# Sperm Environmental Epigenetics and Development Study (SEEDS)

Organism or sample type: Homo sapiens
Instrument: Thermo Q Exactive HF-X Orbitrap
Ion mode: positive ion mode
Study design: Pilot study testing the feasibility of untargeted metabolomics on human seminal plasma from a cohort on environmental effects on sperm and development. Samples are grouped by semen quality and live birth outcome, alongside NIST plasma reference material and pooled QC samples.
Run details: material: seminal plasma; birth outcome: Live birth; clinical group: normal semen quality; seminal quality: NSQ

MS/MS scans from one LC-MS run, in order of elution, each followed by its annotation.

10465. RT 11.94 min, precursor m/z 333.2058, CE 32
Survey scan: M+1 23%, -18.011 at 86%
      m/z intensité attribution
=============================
 315.1949      1000 C20H27O3+ loss of H2O
 301.2155       140
 297.1850       405 C20H25O2+ loss of 2 H2O
 287.2003       127 C19H27O2+ loss of CH2O2
 279.1725        99
 269.1888       101
 255.1740        83 C18H23O+ loss of C2H6O3
 217.1225        96 C14H17O2+
 159.0801       178 C11H11O+
 157.1017        99 C12H13+
 143.0852        87 C11H11+
 131.0859       120 C10H11+
 117.0697        92   C9H9+
 107.0490        83
Assignment: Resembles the [M+H]+ spectrum of 14-Hydroxy-Parthenolide (C=C1C(=O)OC2C1CCC(CO)=CCCC1(C)OC21, m/z 265.1434); the precursor differs by +C5H8. (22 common, 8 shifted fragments) Likely C20H28O4, observed as [M+H]+. Treat the relationship as a lead only.

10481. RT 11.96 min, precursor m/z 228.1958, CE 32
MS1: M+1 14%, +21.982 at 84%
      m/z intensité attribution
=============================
 211.1705       236
 193.1585       529 C13H21O+ loss of H2O + NH3
 185.9291       261
 175.1483      1000 C13H19+ loss of 2 H2O + NH3
 168.9251       415
 133.1016       238 C10H13+ loss of C3H13NO2
 119.0861       215  C9H11+
 109.1014       768  C8H13+
  97.1015       331  C7H13+
  95.0857      1000  C7H11+
  83.0859       442  C6H11+
  81.0701       375   C6H9+
  67.0546       260   C5H7+
  55.0549       181   C4H7+
Assignment: Ion formula C13H26NO2+; adduct and structure open.

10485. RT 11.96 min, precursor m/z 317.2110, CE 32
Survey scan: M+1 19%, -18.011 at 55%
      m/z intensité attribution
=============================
 317.2114      1000 precursor
 299.2003       819 C20H27O2+ loss of H2O
 281.1894       278 C20H25O+ loss of 2 H2O
 273.1847       110 C18H25O2+ loss of C2H4O
 271.2070       156
 255.1743       114 C18H23O+ loss of C2H6O2
 215.1440       160 C15H19O+
 201.1282       125 C14H17O+
 183.1172       105 C14H15+
 173.0966        97 C12H13O+
 169.1007       109 C13H13+
 159.0832        99
 145.1012       122 C11H13+
 131.0857       111 C10H11+
Assignment: Ion formula C20H29O3+; adduct and structure open.

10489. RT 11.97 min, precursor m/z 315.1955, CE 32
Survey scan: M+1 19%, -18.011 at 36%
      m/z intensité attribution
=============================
 315.1964      1000 precursor
 297.1843       419 C20H25O2+ loss of H2O
 279.1741        90 C20H23O+ loss of 2 H2O
 269.1925       149
 255.1758       202
 199.1128       104 C14H15O+
 187.0757        82 C12H11O2+
 185.0963       120 C13H13O+
 171.0806        84 C12H11O+
 159.0812       124 C11H11O+
 157.1015       107 C12H13+
 155.0863        81 C12H11+
 143.0858        96 C11H11+
 117.0703        86   C9H9+
Assignment: Ion formula C20H27O3+; adduct and structure open.

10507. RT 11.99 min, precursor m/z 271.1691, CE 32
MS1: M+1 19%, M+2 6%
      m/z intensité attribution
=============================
 253.2001       549
 225.1635       446 C17H21+ loss of CH2O2
 187.1488       474 C14H19+ loss of C4H4O2
 187.1118       823 C13H15O+ loss of C5H8O
 183.1171       523 C14H15+ loss of C4H8O2
 173.0961       600 C12H13O+ loss of C6H10O
 169.1008       931 C13H13+
 157.1015       479 C12H13+
 155.0855      1000 C12H11+
 143.0859       691 C11H11+
 131.0856       570 C10H11+
 129.0701       677  C10H9+
 117.0700       572   C9H9+
  81.0335       551  C5H5O+
Assignment: Ion formula C18H23O2+; adduct and structure open.

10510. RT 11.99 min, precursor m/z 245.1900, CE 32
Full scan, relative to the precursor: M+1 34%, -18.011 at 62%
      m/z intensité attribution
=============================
 245.1904      1000 precursor
 227.1800       255 C17H23+ loss of H2O
 183.9131       107
 171.1170       198 C13H15+ loss of C4H10O
 161.1327       104 C12H17+ loss of C5H8O
 161.0965        84 C11H13O+ loss of C6H12
 157.1015        94 C12H13+ loss of C5H12O
 147.1168        78 C11H15+ loss of C6H10O
 147.0805        68 C10H11O+ loss of C7H14
 133.1018        80 C10H13+
 131.0857        80 C10H11+
 129.0697        71  C10H9+
 119.0858        82  C9H11+
 105.0700        68   C8H9+
Assignment: Ion formula C17H25O+; adduct and structure open.

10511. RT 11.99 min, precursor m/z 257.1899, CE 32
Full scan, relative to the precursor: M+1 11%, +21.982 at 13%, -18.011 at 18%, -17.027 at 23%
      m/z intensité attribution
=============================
 257.1904      1000 precursor
 242.9297        67
 239.1803        86 C18H23+ loss of H2O
 213.1636        85 C16H21+ loss of C2H4O
 187.1487        46 C14H19+ loss of C4H6O
 183.1168        67 C14H15+ loss of C4H10O
 173.0968       107 C12H13O+ loss of C6H12
 171.1168        50 C13H15+ loss of C5H10O
 169.1019        62 C13H13+ loss of C5H12O
 157.1010        41 C12H13+
 155.0849        38 C12H11+
 145.1016       130 C11H13+
 131.0864        34 C10H11+
 129.0700       358  C10H9+
Assignment: Ion formula C18H25O+; adduct and structure open.

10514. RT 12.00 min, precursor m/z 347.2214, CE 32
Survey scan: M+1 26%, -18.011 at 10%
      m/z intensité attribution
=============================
 329.2102       648 C21H29O3+ loss of H2O
 315.1956      1000 C20H27O3+ loss of CH4O
 301.2172       281 C20H29O2+ loss of CH2O2
 297.1841       941 C20H25O2+ loss of CH6O2
 287.2007       477 C19H27O2+ loss of C2H4O2
 269.1908       318 C19H25O+ loss of C2H6O3
 261.1859       368 C17H25O2+ loss of C4H6O2
 255.1741       303 C18H23O+ loss of C3H8O3
 237.1632       328 C18H21+
 227.1814       312
 185.0970       271 C13H13O+
 169.1002       317
 131.0861       296 C10H11+
  85.0647       347  C5H9O+
Assignment: Ion formula C21H31O4+; adduct and structure open.

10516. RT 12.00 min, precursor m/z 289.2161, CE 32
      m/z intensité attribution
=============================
 289.2182      1000 precursor
 271.1690        87
 229.1971       134
 173.0969        70 C12H13O+
 169.1007        91
 159.1177        86 C12H15+
 155.0857        82 C12H11+
 145.1015       169 C11H13+
 143.0857        71 C11H11+
 131.0859       145 C10H11+
 119.0854        72  C9H11+
 117.0699        79   C9H9+
 105.0702        93   C8H9+
  81.0336       111  C5H5O+
Assignment: Ion formula C19H29O2+; adduct and structure open.

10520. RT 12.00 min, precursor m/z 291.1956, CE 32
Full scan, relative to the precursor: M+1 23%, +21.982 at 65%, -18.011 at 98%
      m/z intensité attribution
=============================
 273.1848       917 C18H25O2+ loss of H2O
 263.1987       372
 247.2050      1000 C17H27O+ loss of CO2
 245.1895       573 C17H25O+ loss of CH2O2
 218.8668       394
 203.1796       238 C15H23+ loss of C3H4O3
 161.0965       300 C11H13O+
 147.0813       334 C10H11O+
 133.1015       368 C10H13+
 121.1012       338  C9H13+
 119.0853       601  C9H11+
 105.0699       578   C8H9+
  93.0703       261   C7H9+
  91.0548       233   C7H7+
Assignment: Ion formula C18H27O3+; adduct and structure open.

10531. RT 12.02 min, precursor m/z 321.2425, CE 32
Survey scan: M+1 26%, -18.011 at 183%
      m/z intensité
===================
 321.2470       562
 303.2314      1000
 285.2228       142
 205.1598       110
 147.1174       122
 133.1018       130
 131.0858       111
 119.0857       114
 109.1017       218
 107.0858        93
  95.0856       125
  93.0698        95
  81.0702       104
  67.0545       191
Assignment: No annotation.

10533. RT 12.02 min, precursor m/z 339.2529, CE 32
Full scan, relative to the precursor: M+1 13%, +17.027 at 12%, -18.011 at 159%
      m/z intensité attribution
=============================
 322.9552       242
 321.2461       227
 310.9275       257
 304.9419       196
 303.2318      1000 C20H31O2+ loss of 2 H2O
 277.2167       234 C18H29O2+ loss of C2H6O2
 220.8830       287
 218.8689       205
 202.8736       345
 131.0867       172
 109.1020       325  C8H13+
 107.0855       206  C8H11+
  95.0856       177  C7H11+
  67.0542       252   C5H7+
Assignment: Ion formula C20H35O4+; adduct and structure open.
